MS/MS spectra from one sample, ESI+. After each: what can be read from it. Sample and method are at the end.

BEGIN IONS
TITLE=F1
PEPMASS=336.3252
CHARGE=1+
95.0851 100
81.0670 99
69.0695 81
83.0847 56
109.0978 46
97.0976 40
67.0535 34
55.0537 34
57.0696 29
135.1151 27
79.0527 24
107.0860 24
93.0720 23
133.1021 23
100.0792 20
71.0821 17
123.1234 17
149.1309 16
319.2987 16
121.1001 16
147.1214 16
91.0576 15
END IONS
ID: Composition C22H42NO+; not identified further. Estimated probability 0.99. Eluted at 33 s.
Peak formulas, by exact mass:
- 55.0537 C4H7+
- 57.0696 C4H9+
- 67.0535 C5H7+
- 69.0695 C5H9+
- 79.0527 C6H7+
- 83.0847 C6H11+
- 95.0851 C7H11+
- 107.0860 C8H11+
- 121.1001 C9H13+
- 133.1021 C10H13+
- 135.1151 C10H15+
- 149.1309 C11H17+ (loss of C11H25NO)
- 319.2987 C22H39O+ (loss of NH3)

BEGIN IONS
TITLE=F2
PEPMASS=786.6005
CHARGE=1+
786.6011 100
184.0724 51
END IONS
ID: Composition C44H85NO8P+; not identified further. Estimated probability 1.00. Eluted at 36 s.
Peak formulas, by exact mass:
- 184.0724 C5H15NO4P+
- 786.6011 C44H85NO8P+ (precursor)

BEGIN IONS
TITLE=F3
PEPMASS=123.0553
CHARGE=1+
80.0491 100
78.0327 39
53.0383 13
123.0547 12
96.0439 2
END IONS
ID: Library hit: Nicotinamide; C6H6N2O; [M+H]+; c1ccncc1C(N)=O. Compound class: Pyridines and derivatives. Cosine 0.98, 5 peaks. Eluted at 59 s.
Peak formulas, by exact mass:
- 53.0383 C4H5+ (loss of C2H2N2O)
- 78.0327 C5H4N+ (loss of CH3NO)
- 80.0491 C5H6N+ (loss of HNCO)
- 96.0439 C5H6NO+ (loss of HCN)
- 123.0547 C6H7N2O+ (precursor)

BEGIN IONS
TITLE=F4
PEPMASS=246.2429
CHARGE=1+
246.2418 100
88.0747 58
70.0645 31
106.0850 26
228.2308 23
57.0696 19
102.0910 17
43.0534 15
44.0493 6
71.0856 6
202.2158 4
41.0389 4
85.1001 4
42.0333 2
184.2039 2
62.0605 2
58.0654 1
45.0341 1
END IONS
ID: Composition C14H32NO2+; not identified further. Estimated probability 1.00. Eluted at 84 s.
Peak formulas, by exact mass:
- 41.0389 C3H5+
- 43.0534 C3H7+
- 57.0696 C4H9+ (loss of C10H23NO2)
- 71.0856 C5H11+ (loss of C9H21NO2)
- 85.1001 C6H13+ (loss of C8H19NO2)
- 202.2158 C12H28NO+ (loss of C2H4O)
- 228.2308 C14H30NO+ (loss of H2O)
- 246.2418 C14H32NO2+ (precursor)

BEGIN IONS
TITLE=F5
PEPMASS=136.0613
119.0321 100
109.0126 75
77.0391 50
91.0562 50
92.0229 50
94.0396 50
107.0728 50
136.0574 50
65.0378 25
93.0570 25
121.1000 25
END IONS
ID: Unassigned. Eluted at 86 s.

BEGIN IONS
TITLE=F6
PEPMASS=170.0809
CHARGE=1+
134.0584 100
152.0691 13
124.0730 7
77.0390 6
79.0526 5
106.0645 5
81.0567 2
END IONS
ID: [M+H]+ of pyridoxine (C8H11NO3); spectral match. OCc1c(CO)cnc(C)c1O. Eluted at 101 s.
Peak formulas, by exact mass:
- 77.0390 C6H5+ (loss of C2H7NO3)
- 79.0526 C6H7+ (loss of C2H5NO3)
- 106.0645 C7H8N+ (loss of CH2O2 + H2O)
- 134.0584 C8H8NO+ (loss of 2 H2O)
- 152.0691 C8H10NO2+ (loss of H2O)

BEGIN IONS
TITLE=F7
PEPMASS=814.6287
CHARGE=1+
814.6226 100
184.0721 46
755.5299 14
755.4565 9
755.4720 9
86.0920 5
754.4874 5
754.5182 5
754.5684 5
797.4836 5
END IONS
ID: Lipid: PC 38:2 (C46H88NO8P, [M+H]+). Sum composition; the individual chains are not resolved. Eluted at 113 s.
Peak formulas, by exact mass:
- 184.0721 C5H15NO4P+
- 754.5684 C43H81NO7P+ (loss of C3H8O)
- 814.6226 C46H89NO8P+ (precursor)

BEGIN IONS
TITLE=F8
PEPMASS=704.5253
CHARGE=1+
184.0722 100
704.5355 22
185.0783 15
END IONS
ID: Ion C38H75NO8P+, likely [M+H]+ of C38H74NO8P; structure open. Class: Glycerophospholipids. Estimated probability 0.99. Eluted at 119 s.
Peak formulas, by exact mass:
- 184.0722 C5H15NO4P+

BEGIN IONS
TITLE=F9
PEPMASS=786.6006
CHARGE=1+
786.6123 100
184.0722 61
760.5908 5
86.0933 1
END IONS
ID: PC 36:2, C44H84NO8P, [M+H]+; phosphatidylcholine by its class-specific fragments. Eluted at 120 s.
Peak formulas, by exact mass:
- 184.0722 C5H15NO4P+

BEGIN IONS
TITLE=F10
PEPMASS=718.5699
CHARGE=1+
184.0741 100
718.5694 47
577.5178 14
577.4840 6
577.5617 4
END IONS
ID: Level 3: PC O-32:1 | C40H80NO7P | [M+H]+. Eluted at 124 s.
Peak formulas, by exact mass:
- 577.5178 C37H69O4+ (loss of C3H12NO3P)
- 718.5694 C40H81NO7P+ (precursor)

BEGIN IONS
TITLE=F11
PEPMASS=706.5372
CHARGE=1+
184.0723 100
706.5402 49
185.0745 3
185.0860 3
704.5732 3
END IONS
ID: Fragments are those of a phosphatidylcholine. Mass fits PC 30:0, C38H76NO8P, as [M+H]+. Eluted at 127 s.
Peak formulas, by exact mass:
- 184.0723 C5H15NO4P+
- 706.5402 C38H77NO8P+ (precursor)

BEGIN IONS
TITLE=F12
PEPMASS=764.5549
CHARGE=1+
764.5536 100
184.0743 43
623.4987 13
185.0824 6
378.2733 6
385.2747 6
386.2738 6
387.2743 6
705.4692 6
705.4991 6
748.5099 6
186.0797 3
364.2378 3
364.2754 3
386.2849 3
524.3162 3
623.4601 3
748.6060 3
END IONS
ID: Level 3: PC O-36:6 | C44H78NO7P | [M+H]+. Eluted at 140 s.
Peak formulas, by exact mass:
- 378.2733 C19H41NO4P+
- 385.2747 C25H37O3+
- 386.2849 C28H36N+
- 524.3162 C28H47NO6P+
- 764.5536 C44H79NO7P+ (precursor)

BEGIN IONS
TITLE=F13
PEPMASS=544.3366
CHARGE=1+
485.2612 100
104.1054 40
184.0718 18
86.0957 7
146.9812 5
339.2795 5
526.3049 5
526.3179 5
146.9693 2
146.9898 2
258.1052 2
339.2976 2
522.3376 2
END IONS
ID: Ion C26H52NNaO7P+, likely [M+Na]+ of C26H52NO7P; structure open. Class: Glycerophospholipids. Estimated probability 0.94. Eluted at 150 s.
Peak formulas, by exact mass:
- 86.0957 C5H12N+
- 104.1054 C5H14NO+
- 146.9812 C2H5NaO4P+
- 485.2612 C23H43NaO7P+ (loss of C3H9N)

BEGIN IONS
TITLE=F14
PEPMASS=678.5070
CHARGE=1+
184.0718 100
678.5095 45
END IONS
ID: Ion C36H73NO8P+, likely [M+H]+ of C36H72NO8P; structure open. Class: Glycerophospholipids. Estimated probability 1.00. Eluted at 150 s.
Peak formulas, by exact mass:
- 184.0718 C5H15NO4P+
- 678.5095 C36H73NO8P+ (precursor)

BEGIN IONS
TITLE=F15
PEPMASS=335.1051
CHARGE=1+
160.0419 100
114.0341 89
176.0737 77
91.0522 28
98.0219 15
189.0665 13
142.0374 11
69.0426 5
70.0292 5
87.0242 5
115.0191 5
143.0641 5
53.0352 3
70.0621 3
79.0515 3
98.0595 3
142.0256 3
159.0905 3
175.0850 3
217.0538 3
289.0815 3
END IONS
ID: Neutral formula C16H18N2O4S ([M+H]+); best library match Penicillin G, SMILES C(O)(Cc1ccccc1)=NC1C(=O)N2C1SC(C)(C)C2C(=O)O. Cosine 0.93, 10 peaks. Eluted at 152 s.
Peak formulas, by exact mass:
- 98.0219 C4H4NO2+
- 98.0595 C5H8NO+
- 143.0641 C6H11N2S+ (loss of C10H8O4)
- 160.0419 C6H10NO2S+ (loss of C10H9NO2)
- 176.0737 C7H14NO2S+ (loss of C9H5NO2)
- 189.0665 C10H9N2O2+ (loss of C6H10O2S)

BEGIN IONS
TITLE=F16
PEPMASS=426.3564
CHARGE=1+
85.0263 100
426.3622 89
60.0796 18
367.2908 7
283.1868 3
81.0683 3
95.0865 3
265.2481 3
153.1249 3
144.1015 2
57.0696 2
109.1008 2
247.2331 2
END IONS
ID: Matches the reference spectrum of CAR 18:1: C25H47NO4, ion [M+H]+. Eluted at 167 s.
Peak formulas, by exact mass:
- 57.0696 C4H9+
- 60.0796 C3H10N+
- 81.0683 C6H9+
- 95.0865 C7H11+
- 144.1015 C7H14NO2+

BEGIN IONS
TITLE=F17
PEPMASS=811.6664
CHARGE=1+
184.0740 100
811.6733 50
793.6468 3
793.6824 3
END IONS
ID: SM 42:3;O2, C47H91N2O6P, [M+H]+; sphingomyelin by its class-specific fragments. Eluted at 171 s.

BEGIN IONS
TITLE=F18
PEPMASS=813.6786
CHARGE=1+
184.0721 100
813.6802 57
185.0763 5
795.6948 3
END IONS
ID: Lipid: SM 42:2;O2 (C47H93N2O6P, [M+H]+). Eluted at 171 s.
Peak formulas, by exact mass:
- 184.0721 C5H15NO4P+
- 813.6802 C47H94N2O6P+ (precursor)

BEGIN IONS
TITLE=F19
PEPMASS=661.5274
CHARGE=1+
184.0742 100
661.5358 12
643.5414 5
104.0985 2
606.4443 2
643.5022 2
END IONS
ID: SM 31:1;O2, C36H73N2O6P, [M+H]+; sphingomyelin by its class-specific fragments. Eluted at 179 s.

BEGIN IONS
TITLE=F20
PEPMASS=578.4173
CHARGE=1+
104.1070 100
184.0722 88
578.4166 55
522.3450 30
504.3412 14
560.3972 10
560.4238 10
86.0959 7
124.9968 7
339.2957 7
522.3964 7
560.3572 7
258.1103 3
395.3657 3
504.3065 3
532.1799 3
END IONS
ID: lysophosphatidylcholine; LPC 22:1; C30H60NO7P; [M+H]+. Eluted at 181 s.
Peak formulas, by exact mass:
- 86.0959 C5H12N+
- 104.1070 C5H14NO+
- 184.0722 C5H15NO4P+
- 504.3412 C26H51NO6P+ (loss of C4H10O)
- 578.4166 C30H61NO7P+ (precursor)

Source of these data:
Organism or sample type: Homo sapiens
MS platform: ABI Sciex 6600 TripleTOF
Sample: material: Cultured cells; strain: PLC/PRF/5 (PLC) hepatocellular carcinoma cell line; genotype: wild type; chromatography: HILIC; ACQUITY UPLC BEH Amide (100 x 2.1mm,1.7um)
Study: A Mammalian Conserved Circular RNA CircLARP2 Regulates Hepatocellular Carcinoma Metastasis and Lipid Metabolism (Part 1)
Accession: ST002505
